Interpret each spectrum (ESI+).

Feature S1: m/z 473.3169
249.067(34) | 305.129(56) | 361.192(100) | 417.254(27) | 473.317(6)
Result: Ion C29H46O3P+, likely [M+H]+ of C29H45O3P; structure open. Class: Benzene and substituted derivatives. Confidence 0.93. RT 7.3 min.
Assigned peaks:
249.067 C13H14O3P+
305.129 C17H22O3P+
361.192 C21H30O3P+
417.254 C25H38O3P+
473.317 precursor
Chance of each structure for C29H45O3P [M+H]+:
0.25 CC(C)(C)c1ccc(OP(C)(=O)Oc2ccc(C(C)(C)C)cc2C(C)(C)C)c(C(C)(C)C)c1
0.14 bis(2,4-ditert-butylphenyl) methyl phosphite, COP(Oc1ccc(C(C)(C)C)cc1C(C)(C)C)Oc1ccc(C(C)(C)C)cc1C(C)(C)C
0.11 Cc1cc(C(C)(C)C)c(OP(O)Oc2ccc(C(C)(C)C)cc2C(C)(C)C)c(C(C)(C)C)c1
0.50 other

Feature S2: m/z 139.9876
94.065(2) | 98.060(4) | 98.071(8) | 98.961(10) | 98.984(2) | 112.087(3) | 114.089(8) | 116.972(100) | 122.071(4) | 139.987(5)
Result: No confident match or formula. RT 7.1 min.

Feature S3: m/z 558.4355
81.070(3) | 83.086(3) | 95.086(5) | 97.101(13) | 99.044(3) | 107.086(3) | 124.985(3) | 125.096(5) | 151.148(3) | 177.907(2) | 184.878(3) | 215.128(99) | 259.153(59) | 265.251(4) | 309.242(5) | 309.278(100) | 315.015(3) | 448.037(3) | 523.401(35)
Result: Ion C31H60NO7+, likely [M+NH4]+ of C31H56O7; structure open. Class: Fatty Acyls. Confidence 1.00. RT 7.2 min.
Assigned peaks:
95.086 C7H11+
97.101 C7H13+
125.096 C8H13O+
215.128 C11H19O4+
259.153 C13H23O5+
265.251 C18H33O+
309.242 C19H33O3+
309.278 C20H37O2+
523.401 C31H55O6+
Chance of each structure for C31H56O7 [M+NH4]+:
0.22 CCCCCCCCC=CCCCCCCCC(=O)OCCOC(=O)CCCCCCCC(=O)OCCO (in silico)
0.78 other

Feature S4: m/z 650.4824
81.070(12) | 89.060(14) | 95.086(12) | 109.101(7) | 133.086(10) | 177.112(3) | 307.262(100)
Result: Ion C34H68NO10+, likely [M+NH4]+ of C34H64O10; structure open. Class: Fatty Acyls. Confidence 0.94. RT 6.4 min.
Assigned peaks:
81.070 C6H9+
95.086 C7H11+
109.101 C8H13+
307.262 C20H35O2+
Chance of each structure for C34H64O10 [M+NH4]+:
0.19 CCCCCC=CCC=CCCCCCCCC(=O)OCCOCCOCCOCCOCCOCCOCCOCCO (in silico)
0.81 other

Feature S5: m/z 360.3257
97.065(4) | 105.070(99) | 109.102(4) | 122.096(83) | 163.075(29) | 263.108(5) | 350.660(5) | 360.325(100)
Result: Ion C24H42NO+, likely [M+H]+ of C24H41NO; structure open. Class: Fatty Acyls. Confidence 1.00. RT 7.1 min.
Assigned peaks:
97.065 C6H9O+
105.070 C8H9+
109.102 C8H13+
122.096 C8H12N+
360.325 precursor
Chance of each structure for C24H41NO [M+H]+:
0.30 C16 0 N-Acyl 2-phenylethylamine, CCCCCCCCCCCCCCCC(=O)NCCc1ccccc1
0.70 other

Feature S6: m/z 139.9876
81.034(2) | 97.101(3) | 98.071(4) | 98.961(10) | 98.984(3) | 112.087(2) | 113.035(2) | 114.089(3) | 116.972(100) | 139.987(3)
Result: No annotation. RT 7.2 min.

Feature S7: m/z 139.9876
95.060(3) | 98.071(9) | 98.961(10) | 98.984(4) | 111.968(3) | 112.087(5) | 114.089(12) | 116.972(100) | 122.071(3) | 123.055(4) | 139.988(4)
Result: Unknown. RT 7.0 min.

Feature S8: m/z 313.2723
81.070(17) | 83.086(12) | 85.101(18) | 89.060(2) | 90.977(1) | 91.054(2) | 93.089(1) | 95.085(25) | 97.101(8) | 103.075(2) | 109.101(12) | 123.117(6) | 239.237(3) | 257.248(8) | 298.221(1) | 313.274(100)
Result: The ion is C19H37O3+. Class: Glycerolipids. Confidence 1.00. RT 6.3 min.
Assigned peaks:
81.070 C6H9+
83.086 C6H11+
85.101 C6H13+
91.054 C7H7+
95.085 C7H11+
97.101 C7H13+
103.075 C5H11O2+
109.101 C8H13+
123.117 C9H15+
239.237 C16H31O+
257.248 C16H33O2+
313.274 precursor

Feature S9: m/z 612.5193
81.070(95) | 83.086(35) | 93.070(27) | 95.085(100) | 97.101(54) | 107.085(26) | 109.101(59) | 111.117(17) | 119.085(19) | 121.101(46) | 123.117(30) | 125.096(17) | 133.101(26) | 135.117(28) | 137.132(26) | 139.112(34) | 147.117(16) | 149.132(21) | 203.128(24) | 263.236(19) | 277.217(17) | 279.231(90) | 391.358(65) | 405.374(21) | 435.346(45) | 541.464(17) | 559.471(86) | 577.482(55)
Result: Ion C36H70NO6+, likely [M+NH4]+ of C36H66O6; structure open. Confidence 0.92. RT 7.2 min.
Assigned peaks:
81.070 C6H9+
83.086 C6H11+
93.070 C7H9+
95.085 C7H11+
97.101 C7H13+
107.085 C8H11+
109.101 C8H13+
111.117 C8H15+
119.085 C9H11+
121.101 C9H13+
123.117 C9H15+
125.096 C8H13O+
133.101 C10H13+
135.117 C10H15+
137.132 C10H17+
139.112 C9H15O+
147.117 C11H15+
149.132 C11H17+
203.128 C10H19O4+
263.236 C18H31O+
277.217 C18H29O2+
279.231 C18H31O2+
391.358 C26H47O2+
405.374 C27H49O2+
559.471 C36H63O4+
577.482 C36H65O5+

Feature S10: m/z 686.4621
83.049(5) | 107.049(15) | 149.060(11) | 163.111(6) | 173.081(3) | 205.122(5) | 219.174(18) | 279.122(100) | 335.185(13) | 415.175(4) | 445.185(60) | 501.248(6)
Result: Ion C40H64NO8+, likely [M+NH4]+ of C40H60O8; structure open. Class: Benzene and substituted derivatives. Confidence 0.96. RT 7.0 min.
Assigned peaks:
83.049 C5H7O+
107.049 C7H7O+
149.060 C9H9O2+
163.111 C11H15O+
205.122 C13H17O2+
219.174 C15H23O+
279.122 C15H19O5+
335.185 C19H27O5+
415.175 C23H27O7+
445.185 C24H29O8+
501.248 C28H37O8+
Chance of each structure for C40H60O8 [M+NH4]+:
0.19 CC(C)(C)c1cc(CCC(=O)OCC2(COC(=O)CCc3cc(C(C)(C)C)c(O)c(C(C)(C)C)c3)COCOC2)cc(C(C)(C)C)c1O (in silico)
0.05 CC(COC=O)(COC(=O)CCc1cc(C(C)(C)C)c(O)c(C(C)(C)C)c1)COC(=O)CCc1cc(C(C)(C)C)c(O)c(C(C)(C)C)c1
0.76 other

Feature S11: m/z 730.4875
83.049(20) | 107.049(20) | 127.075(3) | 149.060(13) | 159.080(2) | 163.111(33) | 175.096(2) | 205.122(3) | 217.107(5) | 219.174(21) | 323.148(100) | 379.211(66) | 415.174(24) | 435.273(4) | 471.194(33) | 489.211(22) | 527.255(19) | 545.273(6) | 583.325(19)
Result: Ion C42H68NO9+, likely [M+NH4]+ of C42H64O9; structure open. Class: Benzene and substituted derivatives. Confidence 0.91. RT 6.9 min.
Assigned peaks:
83.049 C5H7O+
107.049 C7H7O+
149.060 C9H9O2+
163.111 C11H15O+
217.107 C10H17O5+
219.174 C15H23O+
323.148 C17H23O6+
379.211 C21H31O6+
415.174 C23H27O7+
489.211 C26H33O9+
545.273 C30H41O9+
Chance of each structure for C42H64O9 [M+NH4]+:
0.12 CCC(=O)OCC(CO)(COC(=O)CCc1cc(C(C)(C)C)c(O)c(C(C)(C)C)c1)COC(=O)CCc1cc(C(C)(C)C)c(O)c(C(C)(C)C)c1 (in silico)
0.08 CC(C)(C)c1cc(CCC(=O)OCC(CO)(COCC2CO2)COC(=O)CCc2cc(C(C)(C)C)c(O)c(C(C)(C)C)c2)cc(C(C)(C)C)c1O (in silico)
0.80 other

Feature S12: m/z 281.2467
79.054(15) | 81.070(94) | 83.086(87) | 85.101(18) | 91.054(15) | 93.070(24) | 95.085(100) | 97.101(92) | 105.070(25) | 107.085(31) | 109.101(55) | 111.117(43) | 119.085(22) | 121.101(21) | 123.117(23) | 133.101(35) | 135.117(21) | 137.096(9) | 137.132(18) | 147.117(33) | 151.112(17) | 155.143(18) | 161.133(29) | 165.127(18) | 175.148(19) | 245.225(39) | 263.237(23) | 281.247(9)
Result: The ion is C18H33O2+. Confidence 1.00. RT 7.4 min.
Assigned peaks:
79.054 C6H7+
81.070 C6H9+
83.086 C6H11+
85.101 C6H13+
91.054 C7H7+
93.070 C7H9+
95.085 C7H11+
97.101 C7H13+
105.070 C8H9+
107.085 C8H11+
109.101 C8H13+
111.117 C8H15+
119.085 C9H11+
121.101 C9H13+
123.117 C9H15+
133.101 C10H13+
135.117 C10H15+
137.096 C9H13O+
137.132 C10H17+
147.117 C11H15+
151.112 C10H15O+
155.143 C10H19O+
165.127 C11H17O+
263.237 C18H31O+
281.247 precursor

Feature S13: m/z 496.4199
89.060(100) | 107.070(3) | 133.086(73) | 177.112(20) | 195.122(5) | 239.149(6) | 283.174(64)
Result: Ion C26H58NO7+, likely [M+NH4]+ of C26H54O7; structure open. Class: Organooxygen compounds. Confidence 0.92. RT 6.3 min.
Assigned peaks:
195.122 C8H19O5+
239.149 C10H23O6+
283.174 C12H27O7+
Chance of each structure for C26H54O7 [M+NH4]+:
0.30 3,6,9,12,15,18-Hexaoxadotriacontan-1-ol, CCCCCCCCCCCCCCOCCOCCOCCOCCOCCOCCO
0.07 CCCCCCCCCCCCC(C)OCCOCCOCCOCCOCCOCCO (in silico)
0.63 other

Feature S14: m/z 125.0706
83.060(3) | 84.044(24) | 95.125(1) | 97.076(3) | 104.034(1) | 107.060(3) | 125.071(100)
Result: The ion is C6H9N2O+. Confidence 1.00. RT 7.0 min.
Assigned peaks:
83.060 C4H7N2+
84.044 C4H6NO+
97.076 C5H9N2+
107.060 C6H7N2+
125.071 precursor

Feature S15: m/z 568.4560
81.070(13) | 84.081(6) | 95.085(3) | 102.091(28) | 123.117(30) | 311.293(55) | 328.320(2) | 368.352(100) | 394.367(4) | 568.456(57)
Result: The ion is C33H62NO6+. Class: Fatty Acyls. Confidence 0.99. RT 6.5 min.
Assigned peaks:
81.070 C6H9+
84.081 C5H10N+
102.091 C5H12NO+
123.117 C9H15+
311.293 C20H39O2+
368.352 C23H46NO2+
394.367 C25H48NO2+
568.456 precursor

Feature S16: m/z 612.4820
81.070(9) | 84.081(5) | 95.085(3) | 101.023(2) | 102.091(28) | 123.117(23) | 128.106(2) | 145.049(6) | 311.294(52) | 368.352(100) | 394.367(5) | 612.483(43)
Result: Tentative composition C35H66NO7+. Confidence 0.62. RT 6.5 min.
Assigned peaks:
81.070 C6H9+
84.081 C5H10N+
102.091 C5H12NO+
123.117 C9H15+
145.049 C6H9O4+
311.294 C20H39O2+
368.352 C23H46NO2+
394.367 C25H48NO2+
612.483 precursor

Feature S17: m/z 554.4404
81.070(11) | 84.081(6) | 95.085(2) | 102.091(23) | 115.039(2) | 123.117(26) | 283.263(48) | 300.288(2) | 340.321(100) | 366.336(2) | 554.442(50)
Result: The ion is C32H60NO6+. Confidence 0.96. RT 6.4 min.
Assigned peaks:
81.070 C6H9+
84.081 C5H10N+
102.091 C5H12NO+
123.117 C9H15+
283.263 C18H35O2+
340.321 C21H42NO2+
554.442 precursor

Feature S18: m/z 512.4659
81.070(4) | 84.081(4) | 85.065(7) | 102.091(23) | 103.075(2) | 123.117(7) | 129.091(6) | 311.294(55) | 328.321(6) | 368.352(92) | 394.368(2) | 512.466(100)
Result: The ion is C31H62NO4+. Confidence 0.97. RT 6.4 min.
Assigned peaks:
81.070 C6H9+
84.081 C5H10N+
85.065 C5H9O+
102.091 C5H12NO+
123.117 C9H15+
129.091 C7H13O2+
311.294 C20H39O2+
328.321 C20H42NO2+
368.352 C23H46NO2+
512.466 precursor

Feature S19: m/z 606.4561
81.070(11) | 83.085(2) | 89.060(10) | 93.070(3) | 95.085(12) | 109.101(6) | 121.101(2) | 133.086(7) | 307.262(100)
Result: Ion C32H64NO9+, likely [M+NH4]+ of C32H60O9; structure open. Confidence 0.90. RT 6.4 min.
Assigned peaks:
81.070 C6H9+
95.085 C7H11+
109.101 C8H13+
307.262 C20H35O2+
Chance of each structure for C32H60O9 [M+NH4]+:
0.18 CCCCCC=CCC=CCCCCCCCC(=O)OCCOCCOCCOCCOCCOCCOCCO (in silico)
0.82 other

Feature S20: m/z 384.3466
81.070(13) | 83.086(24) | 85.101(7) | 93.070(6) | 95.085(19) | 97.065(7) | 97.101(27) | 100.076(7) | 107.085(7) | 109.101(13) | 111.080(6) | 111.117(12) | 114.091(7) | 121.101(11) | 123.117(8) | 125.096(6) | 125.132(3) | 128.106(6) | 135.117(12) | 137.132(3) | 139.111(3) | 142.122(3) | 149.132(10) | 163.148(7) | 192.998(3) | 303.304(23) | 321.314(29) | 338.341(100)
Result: Ion C23H46NO3+, likely [M+H]+ of C23H45NO3; structure open. Confidence 0.98. RT 6.8 min.
Assigned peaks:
81.070 C6H9+
83.086 C6H11+
85.101 C6H13+
93.070 C7H9+
95.085 C7H11+
97.065 C6H9O+
97.101 C7H13+
100.076 C5H10NO+
107.085 C8H11+
109.101 C8H13+
111.080 C7H11O+
111.117 C8H15+
114.091 C6H12NO+
121.101 C9H13+
123.117 C9H15+
125.096 C8H13O+
128.106 C7H14NO+
135.117 C10H15+
149.132 C11H17+
163.148 C12H19+
303.304 C22H39+
321.314 C22H41O+
338.341 C22H44NO+
Chance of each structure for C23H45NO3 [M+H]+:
0.14 23-amino-23-oxotricosanoic acid, NC(=O)CCCCCCCCCCCCCCCCCCCCCC(=O)O
0.86 other

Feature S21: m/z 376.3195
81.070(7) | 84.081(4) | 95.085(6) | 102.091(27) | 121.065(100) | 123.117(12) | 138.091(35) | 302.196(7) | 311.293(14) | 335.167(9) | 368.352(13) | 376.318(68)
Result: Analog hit: 3-hydroxyhexadecanoyl tyramine | CCCCCCCCCCCCCC(O)CC(=O)NCCc1ccc(O)cc1 | [M+H-H2O]+ | delta +2.0157 | +H2. Ion formula C24H42NO2+. Treat the relationship as a lead only. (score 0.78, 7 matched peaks). RT 6.4 min.
Assigned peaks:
81.070 C6H9+
95.085 C7H11+
102.091 C5H12NO+
121.065 C8H9O+
123.117 C9H15+
138.091 C8H12NO+
376.318 precursor

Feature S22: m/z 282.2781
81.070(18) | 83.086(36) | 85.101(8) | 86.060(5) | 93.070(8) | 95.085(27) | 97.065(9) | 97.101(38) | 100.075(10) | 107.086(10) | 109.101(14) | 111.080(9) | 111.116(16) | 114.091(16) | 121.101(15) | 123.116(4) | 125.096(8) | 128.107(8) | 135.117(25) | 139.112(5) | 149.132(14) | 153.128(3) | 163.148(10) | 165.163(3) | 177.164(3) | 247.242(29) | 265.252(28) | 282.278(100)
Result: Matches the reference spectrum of FA 18:1 amide: C18H35NO, ion [M+H]+. RT 6.3 min.
Assigned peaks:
81.070 C6H9+
83.086 C6H11+
85.101 C6H13+
86.060 C4H8NO+
93.070 C7H9+
95.085 C7H11+
97.065 C6H9O+
97.101 C7H13+
100.075 C5H10NO+
107.086 C8H11+
109.101 C8H13+
111.080 C7H11O+
111.116 C8H15+
114.091 C6H12NO+
121.101 C9H13+
123.116 C9H15+
125.096 C8H13O+
128.107 C7H14NO+
135.117 C10H15+
139.112 C9H15O+
149.132 C11H17+
153.128 C10H17O+
165.163 C12H21+
247.242 C18H31+
265.252 C18H33O+
282.278 precursor

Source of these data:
Organism: Homo sapiens
Mass spectrometer: Q Exactive
Study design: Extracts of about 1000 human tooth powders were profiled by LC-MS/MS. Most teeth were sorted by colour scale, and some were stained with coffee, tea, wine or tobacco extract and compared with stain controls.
Run details: clinical group: no disease reported; material: tooth powder; extract: methanol-water (1:1); method: C18 reverse phase, ESI positive, Q Exactive
Study: phase2 1000 teeth
Keywords: Teeth, Stains
MassIVE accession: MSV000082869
